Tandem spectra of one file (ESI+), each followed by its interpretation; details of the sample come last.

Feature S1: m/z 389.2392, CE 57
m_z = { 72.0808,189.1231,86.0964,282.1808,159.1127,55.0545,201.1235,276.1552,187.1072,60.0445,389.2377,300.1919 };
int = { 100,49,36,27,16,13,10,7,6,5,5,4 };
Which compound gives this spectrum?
C17H33N4O6+; most likely C17H32N4O6 as [M+H]+. No structure assigned. RT = 5.8 min.
Peak assignments: 55.0545 = C4H7+; 60.0445 = C2H6NO+; 72.0808 = C4H10N+; 86.0964 = C5H12N+; 159.1127 = C7H15N2O2+; 187.1072 = C8H15N2O3+; 189.1231 = C8H17N2O3+; 201.1235 = C9H17N2O3+; 276.1552 = C11H22N3O5+; 282.1808 = C14H24N3O3+; 300.1919 = C14H26N3O4+; 389.2377 = precursor
Possible structures for C17H32N4O6 [M+H]+ (probability): CC(C)CC(N)C(=O)NC(CO)C(=O)NC(C(=O)NC(C)C(=O)O)C(C)C (in silico), p=13%; something else, p=87%

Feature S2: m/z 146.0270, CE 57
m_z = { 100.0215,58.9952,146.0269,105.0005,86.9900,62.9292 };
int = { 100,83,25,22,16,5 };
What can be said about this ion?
The ion is C5H8NO2S+. RT = 5.8 min.
Peak assignments: 58.9952 = C2H3S+; 86.9900 = C3H3OS+; 100.0215 = C4H6NS+; 105.0005 = C3H5O2S+; 146.0269 = precursor

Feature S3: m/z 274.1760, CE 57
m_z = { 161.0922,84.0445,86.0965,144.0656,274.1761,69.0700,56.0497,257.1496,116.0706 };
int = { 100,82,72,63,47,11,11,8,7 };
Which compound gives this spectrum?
C12H24N3O4+; most likely C12H23N3O4 as [M+H]+. No structure assigned. RT = 5.9 min.
Peak assignments: 56.0497 = C3H6N+; 69.0700 = C5H9+; 84.0445 = C4H6NO+; 86.0965 = C5H12N+; 116.0706 = C5H10NO2+; 144.0656 = C6H10NO3+; 161.0922 = C6H13N2O3+; 257.1496 = C12H21N2O4+; 274.1761 = precursor
Possible structures for C12H23N3O4 [M+H]+ (probability): COC(=O)C(CCC(N)=O)NC(=O)C(N)CC(C)C (in silico), p=13%; CCC(C)C(N)C(=O)NC(CCC(N)=O)C(=O)OC (in silico), p=5%; something else, p=82%

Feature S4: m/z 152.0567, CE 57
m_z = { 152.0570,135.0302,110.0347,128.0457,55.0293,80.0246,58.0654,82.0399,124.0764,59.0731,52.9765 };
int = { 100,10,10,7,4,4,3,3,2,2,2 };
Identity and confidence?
The ion is C5H6N5O+. RT = 5.9 min.
Peak assignments: 55.0293 = C2H3N2+; 80.0246 = C3H2N3+; 82.0399 = C3H4N3+; 110.0347 = C4H4N3O+; 135.0302 = C5H3N4O+; 152.0570 = precursor

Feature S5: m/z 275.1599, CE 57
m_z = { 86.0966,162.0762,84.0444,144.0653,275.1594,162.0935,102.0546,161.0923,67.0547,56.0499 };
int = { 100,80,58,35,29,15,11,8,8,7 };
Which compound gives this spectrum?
C12H23N2O5+; most likely C12H22N2O5 as [M+H]+. No structure assigned. RT = 5.9 min.
Peak assignments: 56.0499 = C3H6N+; 67.0547 = C5H7+; 84.0444 = C4H6NO+; 86.0966 = C5H12N+; 102.0546 = C4H8NO2+; 144.0653 = C6H10NO3+; 161.0923 = C6H13N2O3+; 162.0762 = C6H12NO4+; 275.1594 = precursor
Possible structures for C12H22N2O5 [M+H]+ (probability): COC(=O)C(CCC(=O)O)NC(=O)C(N)CC(C)C (in silico), p=11%; something else, p=89%

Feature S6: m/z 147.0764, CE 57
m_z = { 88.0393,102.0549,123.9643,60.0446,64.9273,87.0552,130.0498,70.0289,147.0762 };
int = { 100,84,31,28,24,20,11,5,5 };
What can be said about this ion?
Putatively Asparagine methyl ester (C5H10N2O3, [M+H]+): C(=O)(OC)C(N)CC(N)=O No standard was run, so an isomer is possible. RT = 6.0 min.
Peak assignments: 60.0446 = C2H6NO+; 70.0289 = C3H4NO+; 87.0552 = C3H7N2O+; 88.0393 = C3H6NO2+; 102.0549 = C4H8NO2+; 130.0498 = C5H8NO3+; 147.0762 = precursor

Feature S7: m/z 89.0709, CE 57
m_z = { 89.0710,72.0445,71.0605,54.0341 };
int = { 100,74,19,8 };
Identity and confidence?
The ion is C3H9N2O+. RT = 6.0 min.
Peak assignments: 54.0341 = C3H4N+; 71.0605 = C3H7N2+; 72.0445 = C3H6NO+; 89.0710 = precursor

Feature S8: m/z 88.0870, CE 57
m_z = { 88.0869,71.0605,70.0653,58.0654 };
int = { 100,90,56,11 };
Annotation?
C3H10N3+; most likely C3H9N3 as [M+H]+. No structure assigned. RT = 6.0 min.
Peak assignments: 71.0605 = C3H7N2+; 88.0869 = precursor
Possible structures for C3H9N3 [M+H]+ (probability): 1,1-Dimethylguanidine, CN(C)C(=N)N, p=14%; 1,2-dimethylguanidine, CNC(=N)NC, p=4%; something else, p=82%

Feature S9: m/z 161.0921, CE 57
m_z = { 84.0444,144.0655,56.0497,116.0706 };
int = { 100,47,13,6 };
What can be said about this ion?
The ion is C6H13N2O3+. Likely class: Carboxylic acids and derivatives. RT = 6.0 min.
Peak assignments: 56.0497 = C3H6N+; 84.0444 = C4H6NO+; 116.0706 = C5H10NO2+; 144.0655 = C6H10NO3+

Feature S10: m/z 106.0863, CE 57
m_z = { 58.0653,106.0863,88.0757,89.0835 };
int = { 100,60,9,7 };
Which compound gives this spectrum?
C4H12NO2+; most likely C4H11NO2 as [M+H]+. No structure assigned. RT = 6.0 min.
Peak assignments: 58.0653 = C3H8N+; 88.0757 = C4H10NO+; 106.0863 = precursor
Possible structures for C4H11NO2 [M+H]+ (probability): 2-hydroxy-N,N-dimethylethanamine oxide, C[N+](C)([O-])CCO, p=31%; something else, p=69%

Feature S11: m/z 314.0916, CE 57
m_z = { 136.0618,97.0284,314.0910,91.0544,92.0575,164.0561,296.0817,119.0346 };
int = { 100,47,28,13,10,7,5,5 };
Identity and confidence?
Level 3: C11H15N5O4S | [M+H]+ | 5'-Deoxy-5'-(methylsulfinyl)adenosine or isomer | CS(=O)CC1OC(n2cnc3c(N)ncnc32)C(O)C1O. RT = 6.1 min.
Peak assignments: 97.0284 = C5H5O2+; 136.0618 = C5H6N5+; 164.0561 = C6H6N5O+; 314.0910 = precursor

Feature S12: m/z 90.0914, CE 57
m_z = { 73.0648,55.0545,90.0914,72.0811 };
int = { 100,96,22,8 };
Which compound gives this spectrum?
The ion is C4H12NO+. RT = 6.2 min.
Peak assignments: 55.0545 = C4H7+; 72.0811 = C4H10N+; 73.0648 = C4H9O+; 90.0914 = precursor

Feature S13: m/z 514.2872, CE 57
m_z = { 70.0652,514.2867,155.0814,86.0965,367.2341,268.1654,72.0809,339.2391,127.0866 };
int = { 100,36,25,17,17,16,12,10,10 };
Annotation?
C23H40N5O8+; most likely C23H39N5O8 as [M+H]+. No structure assigned. RT = 6.2 min.
Peak assignments: 70.0652 = C4H8N+; 72.0809 = C4H10N+; 86.0965 = C5H12N+; 127.0866 = C6H11N2O+; 155.0814 = C7H11N2O2+; 268.1654 = C13H22N3O3+; 339.2391 = C17H31N4O3+; 367.2341 = C18H31N4O4+; 514.2867 = precursor

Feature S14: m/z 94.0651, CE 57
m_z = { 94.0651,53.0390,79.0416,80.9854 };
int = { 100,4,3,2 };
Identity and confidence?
The ion is C6H8N+. May be an in-source fragment. RT = 6.2 min.
Peak assignments: 53.0390 = C4H5+; 79.0416 = C5H5N+•; 94.0651 = precursor

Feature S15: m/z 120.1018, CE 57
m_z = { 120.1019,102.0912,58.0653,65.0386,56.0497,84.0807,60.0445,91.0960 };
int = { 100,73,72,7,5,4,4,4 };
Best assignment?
C5H14NO2+; most likely C5H13NO2 as [M+H]+. No structure assigned. RT = 6.2 min.
Peak assignments: 56.0497 = C3H6N+; 58.0653 = C3H8N+; 60.0445 = C2H6NO+; 84.0807 = C5H10N+; 102.0912 = C5H12NO+; 120.1019 = precursor
Possible structures for C5H13NO2 [M+H]+ (probability): Methyldiethanolamine, CN(CCO)CCO, p=54%; something else, p=46%

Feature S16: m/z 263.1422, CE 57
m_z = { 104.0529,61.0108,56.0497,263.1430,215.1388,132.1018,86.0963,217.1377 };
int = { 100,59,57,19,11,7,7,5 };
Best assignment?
C11H23N2O3S+; most likely C11H22N2O3S as [M+H]+. No structure assigned. RT = 6.3 min.
Peak assignments: 56.0497 = C3H6N+; 61.0108 = C2H5S+; 86.0963 = C5H12N+; 104.0529 = C4H10NS+; 132.1018 = C6H14NO2+; 215.1388 = C10H19N2O3+; 217.1377 = C10H21N2OS+; 263.1430 = precursor
Possible structures for C11H22N2O3S [M+H]+ (probability): methionylisoleucine, CCC(C)C(NC(=O)C(N)CCSC)C(=O)O, p=42%; Met-Leu, CSCCC(N)C(=O)NC(CC(C)C)C(=O)O, p=17%; something else, p=41%

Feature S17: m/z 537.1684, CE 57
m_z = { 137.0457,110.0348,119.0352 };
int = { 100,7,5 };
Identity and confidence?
The ion is C20H25N8O10+. RT = 6.3 min.
Peak assignments: 110.0348 = C4H4N3O+; 119.0352 = C5H3N4+; 137.0457 = C5H5N4O+
Possible structures for C10H12N4O5 [2M+H]+ (probability): Inosine, O=c1nc[nH]c2c1ncn2C1OC(CO)C(O)C1O, p=30%; something else, p=70%

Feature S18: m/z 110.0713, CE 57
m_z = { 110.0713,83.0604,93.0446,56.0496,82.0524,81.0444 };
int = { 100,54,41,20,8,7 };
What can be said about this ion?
The ion is C5H8N3+. RT = 6.3 min.
Peak assignments: 56.0496 = C3H6N+; 81.0444 = C4H5N2+; 83.0604 = C4H7N2+; 93.0446 = C5H5N2+; 110.0713 = precursor

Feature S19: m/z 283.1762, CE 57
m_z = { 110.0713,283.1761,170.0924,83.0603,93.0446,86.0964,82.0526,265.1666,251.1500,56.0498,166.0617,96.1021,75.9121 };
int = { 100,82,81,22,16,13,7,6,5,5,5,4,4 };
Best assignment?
C13H23N4O3+; most likely C13H22N4O3 as [M+H]+. No structure assigned. RT = 6.3 min.
Peak assignments: 56.0498 = C3H6N+; 83.0603 = C4H7N2+; 86.0964 = C5H12N+; 93.0446 = C5H5N2+; 110.0713 = C5H8N3+; 166.0617 = C7H8N3O2+; 170.0924 = C7H12N3O2+; 251.1500 = C12H19N4O2+; 265.1666 = C13H21N4O2+; 283.1761 = precursor
Possible structures for C13H22N4O3 [M+H]+ (probability): COC(=O)C(Cc1cnc[nH]1)NC(=O)C(N)CC(C)C (in silico), p=19%; something else, p=81%

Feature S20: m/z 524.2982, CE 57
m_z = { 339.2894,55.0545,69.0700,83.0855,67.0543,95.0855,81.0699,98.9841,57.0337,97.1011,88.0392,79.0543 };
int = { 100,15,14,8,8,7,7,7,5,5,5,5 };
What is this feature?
The ion is C24H47NO9P+. RT = 6.4 min.
Peak assignments: 55.0545 = C4H7+; 57.0337 = C3H5O+; 67.0543 = C5H7+; 69.0700 = C5H9+; 79.0543 = C6H7+; 81.0699 = C6H9+; 83.0855 = C6H11+; 88.0392 = C3H6NO2+; 95.0855 = C7H11+; 97.1011 = C7H13+; 98.9841 = H4O4P+; 339.2894 = C21H39O3+

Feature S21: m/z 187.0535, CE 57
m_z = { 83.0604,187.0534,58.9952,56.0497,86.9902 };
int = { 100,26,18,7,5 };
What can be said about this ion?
The ion is C7H11N2O2S+. RT = 6.4 min.
Peak assignments: 56.0497 = C3H6N+; 58.9952 = C2H3S+; 83.0604 = C4H7N2+; 86.9902 = C3H3OS+; 187.0534 = precursor
Possible structures for C7H10N2O2S [M+H]+ (probability): CC=C(N)C1=NC(C(=O)O)CS1, p=41%; O=C(O)C(CS)Nc1ccc[nH]1 (in silico), p=5%; something else, p=54%

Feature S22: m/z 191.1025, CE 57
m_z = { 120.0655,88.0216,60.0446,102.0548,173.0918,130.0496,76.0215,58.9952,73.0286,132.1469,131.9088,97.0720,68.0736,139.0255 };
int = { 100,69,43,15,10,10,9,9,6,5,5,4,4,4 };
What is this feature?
C7H15N2O4+; most likely C7H14N2O4 as [M+H]+. No structure assigned. Likely class: Carboxylic acids and derivatives. RT = 6.4 min.
Peak assignments: 60.0446 = C2H6NO+; 73.0286 = C3H5O2+; 102.0548 = C4H8NO2+; 120.0655 = C4H10NO3+; 130.0496 = C5H8NO3+; 173.0918 = C7H13N2O3+
Possible structures for C7H14N2O4 [M+H]+ (probability): COC(=O)C(CO)NC(=O)C(C)N (in silico), p=11%; something else, p=89%

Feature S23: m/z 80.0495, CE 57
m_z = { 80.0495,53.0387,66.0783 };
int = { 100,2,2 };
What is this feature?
The ion is C5H6N+. RT = 6.4 min.
Peak assignments: 53.0387 = C4H5+; 80.0495 = precursor

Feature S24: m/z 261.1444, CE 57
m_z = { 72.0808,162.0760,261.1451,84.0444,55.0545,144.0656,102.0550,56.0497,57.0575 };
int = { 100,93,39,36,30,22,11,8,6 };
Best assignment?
The ion is C11H21N2O5+. RT = 6.4 min.
Peak assignments: 55.0545 = C4H7+; 56.0497 = C3H6N+; 72.0808 = C4H10N+; 84.0444 = C4H6NO+; 102.0550 = C4H8NO2+; 144.0656 = C6H10NO3+; 162.0760 = C6H12NO4+; 261.1451 = precursor

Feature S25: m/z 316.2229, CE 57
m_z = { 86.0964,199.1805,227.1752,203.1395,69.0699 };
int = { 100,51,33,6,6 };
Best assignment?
C15H30N3O4+; most likely C15H29N3O4 as [M+H]+. No structure assigned. RT = 6.4 min.
Peak assignments: 69.0699 = C5H9+; 86.0964 = C5H12N+; 199.1805 = C11H23N2O+; 203.1395 = C9H19N2O3+; 227.1752 = C12H23N2O2+
Possible structures for C15H29N3O4 [M+H]+ (probability): Ile-Ile-Ala, CCC(C)C(N)C(=O)NC(C(=O)NC(C)C(=O)O)C(C)CC, p=9%; Leu-Leu-Ala, CC(C)CC(N)C(=O)NC(CC(C)C)C(=O)NC(C)C(=O)O, p=6%; Ile-Leu-Ala, CCC(C)C(N)C(=O)NC(CC(C)C)C(=O)NC(C)C(=O)O, p=6%; Leu-Ile-Ala, CCC(C)C(NC(=O)C(N)CC(C)C)C(=O)NC(C)C(=O)O, p=5%; something else, p=74%

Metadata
Source: Homo sapiens
Mass spectrometer: Thermo Q Exactive HF hybrid Orbitrap
Study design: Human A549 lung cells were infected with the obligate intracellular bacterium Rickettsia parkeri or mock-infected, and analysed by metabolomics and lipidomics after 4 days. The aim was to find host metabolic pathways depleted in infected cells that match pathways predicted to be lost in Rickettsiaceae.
Sample: treatment: mock infection (DMEM only); material: A549 cells; strain: A549; time: 4 days; genotype: Human
Title: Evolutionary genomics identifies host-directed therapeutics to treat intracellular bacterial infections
